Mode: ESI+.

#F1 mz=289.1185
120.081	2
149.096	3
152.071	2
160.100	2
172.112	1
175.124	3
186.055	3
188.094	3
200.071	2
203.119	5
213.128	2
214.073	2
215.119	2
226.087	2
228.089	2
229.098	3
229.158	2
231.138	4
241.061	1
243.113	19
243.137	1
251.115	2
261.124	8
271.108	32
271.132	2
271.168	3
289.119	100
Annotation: Ion C15H17N2O4+, likely [M+H]+ of C15H16N2O4; structure open. (p = 0.98). Elutes at 7.5 min.
Annotated peaks: 120.081 = C8H10N+; 149.096 = C10H13O+; 152.071 = C8H10NO2+; 172.112 = C12H14N+; 175.124 = C11H15N2+; 186.055 = C11H8NO2+; 188.094 = C11H12N2O+•; 200.071 = C12H10NO2+ (C3H7NO2 lost); 203.119 = C12H15N2O+ (C3H2O3 lost); 215.119 = C13H15N2O+ (C2H2O3 lost); 226.087 = C14H12NO2+ (CH5NO2 lost); 229.098 = C13H13N2O2+ (C2H4O2 lost); 241.061 = C13H9N2O3+ (C2H8O lost); 243.113 = C14H15N2O2+ (CH2O2 lost); 261.124 = C14H17N2O3+ (CO lost); 271.108 = C15H15N2O3+ (H2O lost); 289.119 = precursor

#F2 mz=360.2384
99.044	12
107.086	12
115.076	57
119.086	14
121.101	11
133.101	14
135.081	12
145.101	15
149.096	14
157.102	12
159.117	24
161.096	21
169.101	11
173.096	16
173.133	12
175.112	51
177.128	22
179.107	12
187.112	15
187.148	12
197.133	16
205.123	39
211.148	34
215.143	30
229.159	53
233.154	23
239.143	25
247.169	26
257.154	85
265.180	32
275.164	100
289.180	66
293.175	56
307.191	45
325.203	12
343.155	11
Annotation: Ion C18H34NO6+, likely [M+NH4]+ of C18H30O6; structure open. (p = 0.97). Elutes at 7.5 min.
Annotated peaks: 99.044 = C5H7O2+; 107.086 = C8H11+; 115.076 = C6H11O2+; 119.086 = C9H11+; 121.101 = C9H13+; 133.101 = C10H13+; 135.081 = C9H11O+; 145.101 = C11H13+; 149.096 = C10H13O+; 157.102 = C12H13+; 159.117 = C12H15+; 161.096 = C11H13O+; 169.101 = C13H13+; 173.096 = C12H13O+; 173.133 = C13H17+; 175.112 = C12H15O+; 177.128 = C12H17O+; 179.107 = C11H15O2+; 187.112 = C13H15O+; 187.148 = C14H19+; 197.133 = C15H17+; 211.148 = C16H19+; 215.143 = C15H19O+; 229.159 = C16H21O+; 233.154 = C15H21O2+; 247.169 = C16H23O2+; 257.154 = C17H21O2+; 265.180 = C16H25O3+ (C2H9NO3 lost); 275.164 = C17H23O3+ (CH11NO3 lost); 289.180 = C18H25O3+ (H9NO3 lost); 293.175 = C17H25O4+ (CH9NO2 lost); 307.191 = C18H27O4+ (2 H2O + NH3 lost)

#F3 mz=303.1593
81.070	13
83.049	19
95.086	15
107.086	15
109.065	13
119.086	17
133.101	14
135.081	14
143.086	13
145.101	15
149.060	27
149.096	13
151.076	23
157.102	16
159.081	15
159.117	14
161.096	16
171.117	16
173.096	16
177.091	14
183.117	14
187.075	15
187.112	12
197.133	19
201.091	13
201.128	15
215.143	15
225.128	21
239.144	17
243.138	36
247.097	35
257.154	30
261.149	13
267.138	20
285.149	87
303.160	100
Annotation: Ion formula C18H23O4+; adduct and structure open. (p = 1.00). Elutes at 7.5 min.
Annotated peaks: 81.070 = C6H9+; 83.049 = C5H7O+; 95.086 = C7H11+; 107.086 = C8H11+; 109.065 = C7H9O+; 119.086 = C9H11+; 133.101 = C10H13+; 135.081 = C9H11O+; 143.086 = C11H11+; 145.101 = C11H13+; 149.060 = C9H9O2+; 149.096 = C10H13O+; 151.076 = C9H11O2+; 157.102 = C12H13+; 159.081 = C11H11O+; 159.117 = C12H15+; 161.096 = C11H13O+; 171.117 = C13H15+; 173.096 = C12H13O+; 177.091 = C11H13O2+; 183.117 = C14H15+; 187.075 = C12H11O2+; 187.112 = C13H15O+; 197.133 = C15H17+; 201.091 = C13H13O2+; 201.128 = C14H17O+; 215.143 = C15H19O+ (C3H4O3 lost); 225.128 = C16H17O+ (C2H6O3 lost); 239.144 = C17H19O+ (CH2O2 + H2O lost); 243.138 = C16H19O2+ (C2H4O2 lost); 247.097 = C14H15O4+ (C4H8 lost); 257.154 = C17H21O2+ (CH2O2 lost); 261.149 = C16H21O3+ (C2H2O lost); 267.138 = C18H19O2+ (2 H2O lost); 285.149 = C18H21O3+ (H2O lost); 303.160 = precursor

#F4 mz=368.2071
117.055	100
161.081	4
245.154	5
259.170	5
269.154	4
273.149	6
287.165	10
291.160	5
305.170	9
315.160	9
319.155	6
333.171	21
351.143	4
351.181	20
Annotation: Ion C19H30NO6+, likely [M+NH4]+ of C19H26O6; structure open. (p = 0.98). Elutes at 7.5 min.
Annotated peaks: 117.055 = C5H9O3+; 161.081 = C7H13O4+; 245.154 = C16H21O2+; 259.170 = C17H23O2+; 269.154 = C18H21O2+ (CH9NO4 lost); 273.149 = C17H21O3+ (C2H9NO3 lost); 287.165 = C18H23O3+ (CH7NO3 lost); 291.160 = C17H23O4+ (C2H7NO2 lost); 315.160 = C19H23O4+ (2 H2O + NH3 lost); 319.155 = C18H23O5+ (CH7NO lost); 333.171 = C19H25O5+ (H2O + NH3 lost); 351.181 = C19H27O6+ (NH3 lost)

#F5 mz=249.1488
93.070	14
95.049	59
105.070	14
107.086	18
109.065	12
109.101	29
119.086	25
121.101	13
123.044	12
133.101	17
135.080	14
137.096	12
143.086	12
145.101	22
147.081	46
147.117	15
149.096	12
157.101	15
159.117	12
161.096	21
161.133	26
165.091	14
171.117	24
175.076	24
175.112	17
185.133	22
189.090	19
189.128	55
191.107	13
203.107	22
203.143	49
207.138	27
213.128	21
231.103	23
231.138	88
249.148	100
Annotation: Ion formula C15H21O3+; adduct and structure open. (p = 1.00). Elutes at 7.5 min.
Annotated peaks: 93.070 = C7H9+; 95.049 = C6H7O+; 105.070 = C8H9+; 107.086 = C8H11+; 109.065 = C7H9O+; 109.101 = C8H13+; 119.086 = C9H11+; 121.101 = C9H13+; 123.044 = C7H7O2+; 133.101 = C10H13+; 135.080 = C9H11O+; 137.096 = C9H13O+; 143.086 = C11H11+; 145.101 = C11H13+; 147.081 = C10H11O+; 147.117 = C11H15+; 149.096 = C10H13O+; 157.101 = C12H13+ (C3H8O3 lost); 159.117 = C12H15+ (C3H6O3 lost); 161.096 = C11H13O+ (C4H8O2 lost); 161.133 = C12H17+ (C3H4O3 lost); 165.091 = C10H13O2+ (C5H8O lost); 171.117 = C13H15+ (C2H6O3 lost); 175.076 = C11H11O2+ (C4H10O lost); 175.112 = C12H15O+ (C3H6O2 lost); 185.133 = C14H17+ (CH2O2 + H2O lost); 189.090 = C12H13O2+ (C3H8O lost); 189.128 = C13H17O+ (C2H4O2 lost); 191.107 = C12H15O2+ (C3H6O lost); 203.107 = C13H15O2+ (C2H6O lost); 203.143 = C14H19O+ (CH2O2 lost); 207.138 = C13H19O2+ (C2H2O lost); 213.128 = C15H17O+ (2 H2O lost); 231.138 = C15H19O2+ (H2O lost); 249.148 = precursor

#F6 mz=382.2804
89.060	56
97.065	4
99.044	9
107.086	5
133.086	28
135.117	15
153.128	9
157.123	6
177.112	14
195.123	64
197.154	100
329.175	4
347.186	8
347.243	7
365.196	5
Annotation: Ion C18H40NO7+, likely [M+NH4]+ of C18H36O7; structure open. (p = 0.95). Elutes at 7.5 min.
Annotated peaks: 89.060 = C4H9O2+; 97.065 = C6H9O+; 99.044 = C5H7O2+; 107.086 = C8H11+; 133.086 = C6H13O3+; 135.117 = C10H15+; 153.128 = C10H17O+; 157.123 = C9H17O2+; 177.112 = C8H17O4+; 195.123 = C8H19O5+; 197.154 = C12H21O2+; 347.243 = C18H35O6+ (H2O + NH3 lost)

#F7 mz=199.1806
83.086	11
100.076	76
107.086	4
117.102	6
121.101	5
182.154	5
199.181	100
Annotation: Ion C11H23N2O+, likely [M+H]+ of C11H22N2O; structure open. (p = 0.98). Elutes at 7.5 min.
Annotated peaks: 83.086 = C6H11+; 100.076 = C5H10NO+ (C6H13N lost); 107.086 = C8H11+ (C3H12N2O lost); 117.102 = C5H13N2O+ (C6H10 lost); 121.101 = C9H13+ (C2H10N2O lost); 182.154 = C11H20NO+ (NH3 lost); 199.181 = precursor

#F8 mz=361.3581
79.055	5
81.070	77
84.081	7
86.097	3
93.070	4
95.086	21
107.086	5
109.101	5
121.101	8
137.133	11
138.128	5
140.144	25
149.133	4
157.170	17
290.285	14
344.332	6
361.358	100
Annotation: Ion C24H45N2+, likely [M+H]+ of C24H44N2; structure open. (p = 0.97). Elutes at 7.5 min.
Candidates for C24H44N2 [M+H]+, with the chance of each: CC(C)=CCCC(C)=CCCC(C)=CCN(CC=C(C)C)CCCCN (in silico) 0.21; none of these 0.79
Annotated peaks: 79.055 = C6H7+; 81.070 = C6H9+; 84.081 = C5H10N+; 86.097 = C5H12N+; 93.070 = C7H9+; 95.086 = C7H11+; 107.086 = C8H11+; 109.101 = C8H13+; 121.101 = C9H13+; 137.133 = C10H17+; 138.128 = C9H16N+; 140.144 = C9H18N+; 149.133 = C11H17+; 157.170 = C9H21N2+; 290.285 = C20H36N+ (C4H9N lost); 344.332 = C24H42N+ (NH3 lost); 361.358 = precursor

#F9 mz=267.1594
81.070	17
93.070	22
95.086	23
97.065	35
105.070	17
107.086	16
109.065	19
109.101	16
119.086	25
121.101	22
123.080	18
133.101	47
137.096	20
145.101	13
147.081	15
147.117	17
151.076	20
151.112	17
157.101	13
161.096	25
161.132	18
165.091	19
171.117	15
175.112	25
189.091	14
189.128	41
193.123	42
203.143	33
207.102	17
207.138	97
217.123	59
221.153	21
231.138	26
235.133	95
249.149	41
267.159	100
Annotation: Ion formula C15H23O4+; adduct and structure open. (p = 1.00). Elutes at 7.6 min.
Annotated peaks: 81.070 = C6H9+; 93.070 = C7H9+; 95.086 = C7H11+; 97.065 = C6H9O+; 105.070 = C8H9+; 107.086 = C8H11+; 109.065 = C7H9O+; 109.101 = C8H13+; 119.086 = C9H11+; 121.101 = C9H13+; 123.080 = C8H11O+; 133.101 = C10H13+; 137.096 = C9H13O+; 145.101 = C11H13+; 147.081 = C10H11O+; 147.117 = C11H15+; 151.076 = C9H11O2+; 151.112 = C10H15O+; 157.101 = C12H13+; 161.096 = C11H13O+; 161.132 = C12H17+; 165.091 = C10H13O2+; 171.117 = C13H15+ (C2H8O4 lost); 175.112 = C12H15O+ (C3H8O3 lost); 189.091 = C12H13O2+ (C3H10O2 lost); 189.128 = C13H17O+ (C2H6O3 lost); 193.123 = C12H17O2+ (C3H6O2 lost); 203.143 = C14H19O+ (CH2O2 + H2O lost); 207.102 = C12H15O3+ (C3H8O lost); 207.138 = C13H19O2+ (C2H4O2 lost); 217.123 = C14H17O2+ (CH6O2 lost); 221.153 = C14H21O2+ (CH2O2 lost); 231.138 = C15H19O2+ (2 H2O lost); 235.133 = C14H19O3+ (CH4O lost); 249.149 = C15H21O3+ (H2O lost); 267.159 = precursor

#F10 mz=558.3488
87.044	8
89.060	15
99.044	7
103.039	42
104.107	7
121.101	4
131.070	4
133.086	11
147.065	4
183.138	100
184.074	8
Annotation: Ion C25H52NO12+, likely [M+NH4]+ of C25H48O12; structure open. (p = 0.99). Elutes at 7.6 min.
Annotated peaks: 87.044 = C4H7O2+; 89.060 = C4H9O2+; 99.044 = C5H7O2+; 103.039 = C4H7O3+; 121.101 = C9H13+; 131.070 = C6H11O3+; 133.086 = C6H13O3+; 147.065 = C6H11O4+; 183.138 = C11H19O2+

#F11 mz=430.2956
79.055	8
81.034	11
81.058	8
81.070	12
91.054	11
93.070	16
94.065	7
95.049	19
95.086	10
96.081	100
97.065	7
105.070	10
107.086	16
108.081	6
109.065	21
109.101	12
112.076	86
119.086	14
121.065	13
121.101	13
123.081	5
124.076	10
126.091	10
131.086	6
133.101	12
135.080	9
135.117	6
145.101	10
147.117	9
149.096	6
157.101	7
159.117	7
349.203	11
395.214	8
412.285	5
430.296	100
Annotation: Ion formula C26H40NO4+; adduct and structure open. (p = 1.00). Elutes at 7.6 min.
Annotated peaks: 79.055 = C6H7+; 81.034 = C5H5O+; 81.070 = C6H9+; 91.054 = C7H7+; 93.070 = C7H9+; 94.065 = C6H8N+; 95.049 = C6H7O+; 95.086 = C7H11+; 96.081 = C6H10N+; 97.065 = C6H9O+; 105.070 = C8H9+; 107.086 = C8H11+; 108.081 = C7H10N+; 109.065 = C7H9O+; 109.101 = C8H13+; 112.076 = C6H10NO+; 119.086 = C9H11+; 121.065 = C8H9O+; 121.101 = C9H13+; 123.081 = C8H11O+; 124.076 = C7H10NO+; 126.091 = C7H12NO+; 131.086 = C10H11+; 133.101 = C10H13+; 135.080 = C9H11O+; 135.117 = C10H15+; 145.101 = C11H13+; 147.117 = C11H15+; 149.096 = C10H13O+; 157.101 = C12H13+; 159.117 = C12H15+; 412.285 = C26H38NO3+ (H2O lost); 430.296 = precursor

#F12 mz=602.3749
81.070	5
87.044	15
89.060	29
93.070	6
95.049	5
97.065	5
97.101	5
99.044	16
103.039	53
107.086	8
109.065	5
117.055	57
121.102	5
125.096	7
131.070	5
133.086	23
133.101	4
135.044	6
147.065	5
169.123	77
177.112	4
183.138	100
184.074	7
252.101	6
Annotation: Ion C27H56NO13+, likely [M+NH4]+ of C27H52O13; structure open. (p = 0.95). Elutes at 7.6 min.
Annotated peaks: 81.070 = C6H9+; 87.044 = C4H7O2+; 89.060 = C4H9O2+; 93.070 = C7H9+; 95.049 = C6H7O+; 97.065 = C6H9O+; 97.101 = C7H13+; 99.044 = C5H7O2+; 103.039 = C4H7O3+; 107.086 = C8H11+; 109.065 = C7H9O+; 117.055 = C5H9O3+; 121.102 = C9H13+; 125.096 = C8H13O+; 131.070 = C6H11O3+; 133.086 = C6H13O3+; 133.101 = C10H13+; 135.044 = C8H7O2+; 147.065 = C6H11O4+; 169.123 = C10H17O2+; 177.112 = C8H17O4+; 183.138 = C11H19O2+

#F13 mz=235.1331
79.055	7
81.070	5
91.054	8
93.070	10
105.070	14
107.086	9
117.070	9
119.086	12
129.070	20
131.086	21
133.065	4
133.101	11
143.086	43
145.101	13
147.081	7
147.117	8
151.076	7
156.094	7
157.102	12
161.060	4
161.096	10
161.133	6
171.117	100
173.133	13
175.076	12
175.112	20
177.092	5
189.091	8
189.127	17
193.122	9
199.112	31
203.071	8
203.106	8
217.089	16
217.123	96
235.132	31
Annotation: Ion formula C14H19O3+; adduct and structure open. (p = 1.00). Elutes at 7.7 min.
Annotated peaks: 79.055 = C6H7+; 81.070 = C6H9+; 91.054 = C7H7+; 93.070 = C7H9+; 105.070 = C8H9+; 107.086 = C8H11+; 117.070 = C9H9+; 119.086 = C9H11+; 129.070 = C10H9+; 131.086 = C10H11+; 133.065 = C9H9O+; 133.101 = C10H13+; 143.086 = C11H11+ (C3H8O3 lost); 145.101 = C11H13+ (C3H6O3 lost); 147.081 = C10H11O+ (C4H8O2 lost); 147.117 = C11H15+ (C3H4O3 lost); 151.076 = C9H11O2+ (C5H8O lost); 157.102 = C12H13+ (C2H6O3 lost); 161.060 = C10H9O2+ (C4H10O lost); 161.096 = C11H13O+ (C3H6O2 lost); 161.133 = C12H17+ (C2H2O3 lost); 171.117 = C13H15+ (CH2O2 + H2O lost); 173.133 = C13H17+ (CH2O3 lost); 175.076 = C11H11O2+ (C3H8O lost); 175.112 = C12H15O+ (C2H4O2 lost); 177.092 = C11H13O2+ (C3H6O lost); 189.091 = C12H13O2+ (C2H6O lost); 189.127 = C13H17O+ (CH2O2 lost); 193.122 = C12H17O2+ (C2H2O lost); 199.112 = C14H15O+ (2 H2O lost); 217.123 = C14H17O2+ (H2O lost); 235.132 = precursor

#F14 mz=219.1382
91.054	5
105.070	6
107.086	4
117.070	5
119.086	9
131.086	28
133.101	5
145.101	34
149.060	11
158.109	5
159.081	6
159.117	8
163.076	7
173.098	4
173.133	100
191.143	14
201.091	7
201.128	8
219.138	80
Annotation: Ion formula C14H19O2+; adduct and structure open. (p = 1.00). Elutes at 7.7 min.
Annotated peaks: 91.054 = C7H7+; 105.070 = C8H9+; 107.086 = C8H11+; 117.070 = C9H9+; 119.086 = C9H11+; 131.086 = C10H11+ (C4H8O2 lost); 133.101 = C10H13+ (C4H6O2 lost); 145.101 = C11H13+ (C3H6O2 lost); 149.060 = C9H9O2+ (C5H10 lost); 159.081 = C11H11O+ (C3H8O lost); 159.117 = C12H15+ (C2H4O2 lost); 163.076 = C10H11O2+ (C4H8 lost); 173.133 = C13H17+ (CH2O2 lost); 191.143 = C13H19O+ (CO lost); 201.128 = C14H17O+ (H2O lost); 219.138 = precursor

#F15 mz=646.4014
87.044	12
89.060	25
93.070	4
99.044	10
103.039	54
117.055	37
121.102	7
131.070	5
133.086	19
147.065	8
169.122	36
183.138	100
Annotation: Ion C29H60NO14+, likely [M+NH4]+ of C29H56O14; structure open. (p = 0.94). Elutes at 7.7 min.
Annotated peaks: 87.044 = C4H7O2+; 89.060 = C4H9O2+; 93.070 = C7H9+; 99.044 = C5H7O2+; 103.039 = C4H7O3+; 117.055 = C5H9O3+; 121.102 = C9H13+; 131.070 = C6H11O3+; 133.086 = C6H13O3+; 147.065 = C6H11O4+; 169.122 = C10H17O2+; 183.138 = C11H19O2+

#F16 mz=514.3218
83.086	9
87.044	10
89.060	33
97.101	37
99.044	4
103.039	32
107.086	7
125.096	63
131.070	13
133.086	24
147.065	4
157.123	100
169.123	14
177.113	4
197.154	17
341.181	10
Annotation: Ion C23H48NO11+, likely [M+NH4]+ of C23H44O11; structure open. (p = 0.98). Elutes at 7.7 min.
Annotated peaks: 83.086 = C6H11+; 87.044 = C4H7O2+; 89.060 = C4H9O2+; 97.101 = C7H13+; 99.044 = C5H7O2+; 103.039 = C4H7O3+; 107.086 = C8H11+; 125.096 = C8H13O+; 131.070 = C6H11O3+; 133.086 = C6H13O3+; 147.065 = C6H11O4+; 157.123 = C9H17O2+; 169.123 = C10H17O2+; 177.113 = C8H17O4+; 197.154 = C12H21O2+; 341.181 = C14H29O9+

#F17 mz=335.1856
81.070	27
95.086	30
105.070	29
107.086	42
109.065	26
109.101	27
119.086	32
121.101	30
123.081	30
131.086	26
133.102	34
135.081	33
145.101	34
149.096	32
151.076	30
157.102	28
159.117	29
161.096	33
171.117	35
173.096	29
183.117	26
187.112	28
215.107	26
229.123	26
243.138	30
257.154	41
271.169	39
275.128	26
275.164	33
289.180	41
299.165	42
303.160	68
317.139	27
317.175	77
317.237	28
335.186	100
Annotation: Ion formula C19H27O5+; adduct and structure open. (p = 1.00). Elutes at 7.7 min.
Annotated peaks: 81.070 = C6H9+; 95.086 = C7H11+; 105.070 = C8H9+; 107.086 = C8H11+; 109.065 = C7H9O+; 109.101 = C8H13+; 119.086 = C9H11+; 121.101 = C9H13+; 123.081 = C8H11O+; 131.086 = C10H11+; 133.102 = C10H13+; 135.081 = C9H11O+; 145.101 = C11H13+; 149.096 = C10H13O+; 151.076 = C9H11O2+; 157.102 = C12H13+; 159.117 = C12H15+; 161.096 = C11H13O+; 171.117 = C13H15+; 173.096 = C12H13O+; 183.117 = C14H15+; 187.112 = C13H15O+; 215.107 = C14H15O2+; 229.123 = C15H17O2+; 243.138 = C16H19O2+ (C3H8O3 lost); 257.154 = C17H21O2+ (C2H6O3 lost); 271.169 = C18H23O2+ (CH2O2 + H2O lost); 275.128 = C16H19O4+ (C3H8O lost); 275.164 = C17H23O3+ (C2H4O2 lost); 289.180 = C18H25O3+ (CH2O2 lost); 299.165 = C19H23O3+ (2 H2O lost); 303.160 = C18H23O4+ (CH4O lost); 317.175 = C19H25O4+ (H2O lost); 335.186 = precursor

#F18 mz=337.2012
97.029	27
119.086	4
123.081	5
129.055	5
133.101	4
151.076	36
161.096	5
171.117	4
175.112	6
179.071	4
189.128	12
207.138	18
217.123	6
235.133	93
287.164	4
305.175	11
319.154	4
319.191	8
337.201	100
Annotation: Ion C19H29O5+, likely [M+H]+ of C19H28O5; structure open. (p = 0.83). Elutes at 7.7 min.
Annotated peaks: 97.029 = C5H5O2+; 119.086 = C9H11+; 123.081 = C8H11O+; 129.055 = C6H9O3+; 133.101 = C10H13+; 151.076 = C9H11O2+; 161.096 = C11H13O+; 171.117 = C13H15+; 175.112 = C12H15O+; 179.071 = C10H11O3+; 189.128 = C13H17O+; 207.138 = C13H19O2+; 217.123 = C14H17O2+; 235.133 = C14H19O3+; 287.164 = C18H23O3+ (CH6O2 lost); 305.175 = C18H25O4+ (CH4O lost); 319.191 = C19H27O4+ (H2O lost); 337.201 = precursor

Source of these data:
Source given for the study: Ocean Environmental Samples
MS platform: Q Exactive
Run details: method: Q Exactive
Study: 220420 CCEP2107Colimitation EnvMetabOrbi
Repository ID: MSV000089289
